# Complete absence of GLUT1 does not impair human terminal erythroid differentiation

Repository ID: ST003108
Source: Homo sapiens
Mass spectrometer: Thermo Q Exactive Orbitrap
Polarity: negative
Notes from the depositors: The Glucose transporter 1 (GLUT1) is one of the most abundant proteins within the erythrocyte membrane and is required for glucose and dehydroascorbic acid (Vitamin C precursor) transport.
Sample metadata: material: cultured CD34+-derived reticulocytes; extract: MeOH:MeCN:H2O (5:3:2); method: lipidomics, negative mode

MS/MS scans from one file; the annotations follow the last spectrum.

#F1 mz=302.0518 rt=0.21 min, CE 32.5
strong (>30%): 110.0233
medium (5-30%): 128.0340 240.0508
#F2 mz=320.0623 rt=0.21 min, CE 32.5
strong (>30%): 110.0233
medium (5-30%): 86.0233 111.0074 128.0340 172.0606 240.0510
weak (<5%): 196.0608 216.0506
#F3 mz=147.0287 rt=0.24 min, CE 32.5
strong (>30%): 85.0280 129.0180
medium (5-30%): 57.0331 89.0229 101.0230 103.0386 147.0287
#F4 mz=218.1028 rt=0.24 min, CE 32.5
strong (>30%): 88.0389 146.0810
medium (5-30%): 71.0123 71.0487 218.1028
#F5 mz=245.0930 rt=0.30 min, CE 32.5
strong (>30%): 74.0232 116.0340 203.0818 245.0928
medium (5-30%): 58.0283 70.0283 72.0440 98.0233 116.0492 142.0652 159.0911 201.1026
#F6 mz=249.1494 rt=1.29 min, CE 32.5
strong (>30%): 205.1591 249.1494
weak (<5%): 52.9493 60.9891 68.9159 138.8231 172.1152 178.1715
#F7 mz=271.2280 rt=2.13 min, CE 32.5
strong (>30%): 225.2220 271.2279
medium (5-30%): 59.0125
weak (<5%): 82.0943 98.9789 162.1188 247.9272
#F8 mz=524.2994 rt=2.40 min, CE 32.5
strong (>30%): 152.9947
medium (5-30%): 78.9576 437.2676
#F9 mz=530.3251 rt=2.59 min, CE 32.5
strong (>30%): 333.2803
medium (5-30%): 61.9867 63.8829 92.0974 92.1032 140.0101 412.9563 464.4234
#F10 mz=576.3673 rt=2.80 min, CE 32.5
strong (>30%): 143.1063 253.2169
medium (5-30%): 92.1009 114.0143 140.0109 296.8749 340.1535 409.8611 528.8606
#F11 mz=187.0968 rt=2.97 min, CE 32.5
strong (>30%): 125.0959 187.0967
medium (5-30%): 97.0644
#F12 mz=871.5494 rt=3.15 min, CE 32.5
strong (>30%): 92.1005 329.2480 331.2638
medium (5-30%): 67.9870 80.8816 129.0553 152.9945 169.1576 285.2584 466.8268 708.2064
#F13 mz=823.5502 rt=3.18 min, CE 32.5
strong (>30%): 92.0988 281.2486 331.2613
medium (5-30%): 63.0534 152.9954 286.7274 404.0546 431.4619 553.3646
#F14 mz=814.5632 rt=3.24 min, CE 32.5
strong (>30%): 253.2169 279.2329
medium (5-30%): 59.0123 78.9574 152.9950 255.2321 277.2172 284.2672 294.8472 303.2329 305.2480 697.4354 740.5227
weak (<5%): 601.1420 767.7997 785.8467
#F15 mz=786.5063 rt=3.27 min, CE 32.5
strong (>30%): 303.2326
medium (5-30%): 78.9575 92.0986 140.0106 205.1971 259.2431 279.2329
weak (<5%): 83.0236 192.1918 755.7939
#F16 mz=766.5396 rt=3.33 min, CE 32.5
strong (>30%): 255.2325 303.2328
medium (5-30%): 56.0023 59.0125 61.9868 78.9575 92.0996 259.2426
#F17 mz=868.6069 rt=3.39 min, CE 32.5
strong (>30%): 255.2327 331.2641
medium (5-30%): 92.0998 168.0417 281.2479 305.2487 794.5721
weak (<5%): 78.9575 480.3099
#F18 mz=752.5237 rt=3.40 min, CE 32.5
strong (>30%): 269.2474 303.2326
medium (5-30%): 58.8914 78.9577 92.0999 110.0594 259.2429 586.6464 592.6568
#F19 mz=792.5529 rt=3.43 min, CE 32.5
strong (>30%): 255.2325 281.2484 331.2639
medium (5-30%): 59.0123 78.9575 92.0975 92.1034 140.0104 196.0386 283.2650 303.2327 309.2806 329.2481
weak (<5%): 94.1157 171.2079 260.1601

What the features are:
F1 (302.0518): C11H12NO9-; most likely C11H13NO9 as [M-H]-. No structure assigned. Class: Carboxylic acids and derivatives.
Peak formulas, by exact mass: 240.0508 = C10H10NO6- loss of CH2O3 | 128.0340 = C5H6NO3- loss of C6H6O6 | 110.0233 = C5H4NO2- loss of C6H8O7
Ranked candidates for C11H13NO9 [M-H]-: 0.12 O=C(O)CCC(C(=O)O)N1C(=O)CC(O)(CC(=O)O)C1=O | 0.11 O=C(O)C=C(CC(=O)NC(CCC(=O)O)C(=O)O)C(=O)O (in silico) | 0.77 not listed
F2 (320.0623): C11H14NO10-; most likely C11H15NO10 as [M-H]-. No structure assigned. Class: Carboxylic acids and derivatives.
Peak formulas, by exact mass: 240.0510 = C10H10NO6- loss of CH4O4 | 216.0506 = C8H10NO6- loss of C3H4O4 | 196.0608 = C9H10NO4- loss of C2H4O6 | 172.0606 = C7H10NO4- loss of C4H4O6 | 128.0340 = C5H6NO3- loss of C6H8O7 | 111.0074 = C5H3O3- | 110.0233 = C5H4NO2-
Ranked candidates for C11H15NO10 [M-H]-: 0.47 O=C(O)CCC(NC(=O)CC(O)(CC(=O)O)C(=O)O)C(=O)O | 0.30 O=C(O)CCC(NC(=O)C(O)(CC(=O)O)CC(=O)O)C(=O)O | 0.23 not listed
F3 (147.0287): The ion is C5H7O5-. Class: Hydroxy acids and derivatives.
Peak formulas, by exact mass: 147.0287 = C5H7O5- (precursor) | 129.0180 = C5H5O4- loss of H2O | 103.0386 = C4H7O3- loss of CO2 | 101.0230 = C4H5O3- loss of CH2O2
F4 (218.1028): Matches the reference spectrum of pantothenic acid. Formula C9H17NO5, ion [M-H]-, structure CC(C)(CO)C(O)C(=O)NCCC(=O)O. Compound class: Organic oxygen compounds / Organooxygen compounds.
Peak formulas, by exact mass: 218.1028 = C9H16NO5- (precursor) | 146.0810 = C6H12NO3- loss of C3H4O2
F5 (245.0930): [M-H]-, C13H14N2O3, CC(O)=NC(Cc1c[nH]c2ccccc12)C(=O)O, N-Acetyltryptophan [level 2]. (Organic acids and derivatives > Carboxylic acids and derivatives).
Peak formulas, by exact mass: 245.0928 = C13H13N2O3- (precursor) | 203.0818 = C11H11N2O2- loss of C2H2O | 201.1026 = C12H13N2O- loss of CO2 | 159.0911 = C10H11N2- loss of C3H2O3 | 142.0652 = C10H8N- loss of C3H5NO3 | 116.0492 = C8H6N- loss of C5H7NO3 | 116.0340 = C4H6NO3- loss of C9H7N | 98.0233 = C4H4NO2- loss of C9H9NO
F6 (249.1494): The ion is C15H21O3-.
Peak formulas, by exact mass: 249.1494 = C15H21O3- (precursor) | 205.1591 = C14H21O- loss of CO2
Ranked candidates for C15H22O3 [M-H]-: 0.11 3,5-Di-Tert-Butyl-4-Hydroxybenzoic Acid, CC(C)(C)c1cc(C(=O)O)cc(C(C)(C)C)c1O | 0.89 not listed
F7 (271.2280): The ion is C16H31O3-. Class: Fatty Acyls.
Peak formulas, by exact mass: 271.2279 = C16H31O3- (precursor) | 225.2220 = C15H29O- loss of CH2O2
F8 (524.2994): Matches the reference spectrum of LPS 18:0: C24H48NO9P, ion [M-H]-. Compound class: lysophosphatidylserine.
Peak formulas, by exact mass: 152.9947 = C3H6O5P-
F9 (530.3251): LPE 22:3, C27H50NO7P, [M-H]-; lysophosphatidylethanolamine by its class-specific fragments.
Peak formulas, by exact mass: 140.0101 = C2H7NO4P-
F10 (576.3673): PE 8:0_16:1, C29H56NO8P, [M-H]-; phosphatidylethanolamine by its class-specific fragments.
Peak formulas, by exact mass: 253.2169 = C16H29O2- | 143.1063 = C8H15O2- | 140.0109 = C2H7NO4P-
F11 (187.0968): The ion is C9H15O4-. Class: Fatty Acyls.
Peak formulas, by exact mass: 187.0967 = C9H15O4- (precursor) | 125.0959 = C8H13O- loss of CH2O3
F12 (871.5494): Level 3: PG 22:4_22:5 | C50H81O10P | [M-H]-.
Peak formulas, by exact mass: 331.2638 = C22H35O2- | 329.2480 = C22H33O2- | 285.2584 = C21H33- | 152.9945 = C3H6O5P- | 129.0553 = C6H9O3-
F13 (823.5502): [M-H]- of PG 18:1_22:4, C46H81O10P (rule-based lipid annotation).
Peak formulas, by exact mass: 553.3646 = C31H54O6P- | 331.2613 = C22H35O2- | 152.9954 = C3H6O5P-
F14 (814.5632): Lipid: PC 16:1_18:2 (C42H78NO8P, [M+CH3COO]-).
Peak formulas, by exact mass: 305.2480 = C20H33O2- | 255.2321 = C16H31O2- | 253.2169 = C16H29O2- | 152.9950 = C3H6O5P-
F15 (786.5063): Lipid PE 38:5 (C43H76NO8P, [M+Na-2H]-); chains and positions are not fixed. Another ion of the same compound would help confirm this.
F16 (766.5396): The ion is C43H77NO8P-. Class: Glycerophospholipids.
Peak formulas, by exact mass: 259.2426 = C19H31- | 255.2325 = C16H31O2-
F17 (868.6069): The ion is C48H87NO10P-. Class: Glycerophospholipids.
Peak formulas, by exact mass: 281.2479 = C18H33O2- | 168.0417 = C4H11NO4P-
F18 (752.5237): C42H75NO8P-; most likely C42H76NO8P as [M-H]-. No structure assigned. Class: Glycerophospholipids.
Peak formulas, by exact mass: 269.2474 = C17H33O2- | 78.9577 = O3P-
F19 (792.5529): Level 3: PE 18:1_22:4 | C45H80NO8P | [M-H]-.
Peak formulas, by exact mass: 329.2481 = C22H33O2- | 255.2325 = C16H31O2- | 140.0104 = C2H7NO4P-
